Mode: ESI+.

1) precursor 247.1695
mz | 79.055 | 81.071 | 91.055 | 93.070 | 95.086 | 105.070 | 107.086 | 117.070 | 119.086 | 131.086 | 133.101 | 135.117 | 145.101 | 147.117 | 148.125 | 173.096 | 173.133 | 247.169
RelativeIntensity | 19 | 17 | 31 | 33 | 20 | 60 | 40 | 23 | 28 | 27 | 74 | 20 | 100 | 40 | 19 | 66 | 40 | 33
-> Ion formula C16H23O2+; adduct and structure open. Energy setting: 27.5.
Peak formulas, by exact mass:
  247.169 = C16H23O2+ precursor
  173.133 = C13H17+
  173.096 = C12H13O+
  148.125 = C11H16+•
  147.117 = C11H15+
  145.101 = C11H13+
  135.117 = C10H15+
  133.101 = C10H13+
  131.086 = C10H11+
  119.086 = C9H11+
  117.070 = C9H9+
  107.086 = C8H11+
  105.070 = C8H9+
  95.086 = C7H11+
  93.070 = C7H9+
  91.055 = C7H7+
  81.071 = C6H9+
  79.055 = C6H7+

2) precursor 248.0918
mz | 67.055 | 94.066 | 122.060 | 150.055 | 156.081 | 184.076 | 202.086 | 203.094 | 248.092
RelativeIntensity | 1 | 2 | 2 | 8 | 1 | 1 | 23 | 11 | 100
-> C13H14NO4+; most likely C13H13NO4 as [M+H]+. No structure assigned. Energy setting: 27.5.
Structure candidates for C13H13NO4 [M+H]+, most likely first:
  2-[4-(2,6-dioxopiperidin-1-yl)phenyl]acetic acid, O=C(O)Cc1ccc(N2C(=O)CCCC2=O)cc1 (0.05)
  CCC1C(=O)OCc2c1cc1n(c2=O)CCC1=O (in silico) (0.05)
  none of these (0.90)
Peak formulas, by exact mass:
  248.092 = C13H14NO4+ precursor
  203.094 = C12H13NO2+•
  202.086 = C12H12NO2+
  184.076 = C12H10NO+
  156.081 = C11H10N+
  150.055 = C8H8NO2+
  122.060 = C7H8NO+
  94.066 = C6H8N+
  67.055 = C5H7+

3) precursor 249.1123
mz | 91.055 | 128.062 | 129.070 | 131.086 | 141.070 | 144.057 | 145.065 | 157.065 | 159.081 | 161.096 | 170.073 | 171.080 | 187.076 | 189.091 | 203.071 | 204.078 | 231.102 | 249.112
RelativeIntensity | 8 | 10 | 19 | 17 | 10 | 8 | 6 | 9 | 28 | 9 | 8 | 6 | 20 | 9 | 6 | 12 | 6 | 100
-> Ion formula C14H17O4+; adduct and structure open. Energy setting: 27.5.
Peak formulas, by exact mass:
  249.112 = C14H17O4+ precursor
  231.102 = C14H15O3+
  204.078 = C12H12O3+•
  203.071 = C12H11O3+
  189.091 = C12H13O2+
  187.076 = C12H11O2+
  171.080 = C12H11O+
  170.073 = C12H10O+•
  161.096 = C11H13O+
  159.081 = C11H11O+
  157.065 = C11H9O+
  145.065 = C10H9O+
  144.057 = C10H8O+•
  141.070 = C11H9+
  131.086 = C10H11+
  129.070 = C10H9+
  128.062 = C10H8+•
  91.055 = C7H7+

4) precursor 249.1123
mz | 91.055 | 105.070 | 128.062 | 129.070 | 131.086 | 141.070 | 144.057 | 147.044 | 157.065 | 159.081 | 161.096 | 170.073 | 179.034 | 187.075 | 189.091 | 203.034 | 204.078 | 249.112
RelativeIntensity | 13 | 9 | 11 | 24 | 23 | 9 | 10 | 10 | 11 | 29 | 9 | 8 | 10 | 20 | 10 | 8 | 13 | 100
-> Ion formula C14H17O4+; adduct and structure open. Energy setting: 27.5.
Peak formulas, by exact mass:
  249.112 = C14H17O4+ precursor
  204.078 = C12H12O3+•
  189.091 = C12H13O2+
  187.075 = C12H11O2+
  179.034 = C9H7O4+
  170.073 = C12H10O+•
  161.096 = C11H13O+
  159.081 = C11H11O+
  157.065 = C11H9O+
  147.044 = C9H7O2+
  144.057 = C10H8O+•
  141.070 = C11H9+
  131.086 = C10H11+
  129.070 = C10H9+
  128.062 = C10H8+•
  105.070 = C8H9+
  91.055 = C7H7+

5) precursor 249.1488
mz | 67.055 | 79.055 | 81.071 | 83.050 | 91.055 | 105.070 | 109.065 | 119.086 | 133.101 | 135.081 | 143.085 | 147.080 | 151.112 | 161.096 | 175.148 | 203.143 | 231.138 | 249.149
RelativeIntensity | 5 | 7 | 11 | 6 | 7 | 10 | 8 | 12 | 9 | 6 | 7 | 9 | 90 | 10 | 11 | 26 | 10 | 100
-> Ion formula C15H21O3+; adduct and structure open. Energy setting: 27.5.
Peak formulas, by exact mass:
  249.149 = C15H21O3+ precursor
  231.138 = C15H19O2+
  203.143 = C14H19O+
  175.148 = C13H19+
  161.096 = C11H13O+
  151.112 = C10H15O+
  147.080 = C10H11O+
  143.085 = C11H11+
  135.081 = C9H11O+
  133.101 = C10H13+
  119.086 = C9H11+
  109.065 = C7H9O+
  105.070 = C8H9+
  91.055 = C7H7+
  83.050 = C5H7O+
  81.071 = C6H9+
  79.055 = C6H7+
  67.055 = C5H7+

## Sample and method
Source given for the study: Persicaria chinensis
Instrument: Q Exactive
Study: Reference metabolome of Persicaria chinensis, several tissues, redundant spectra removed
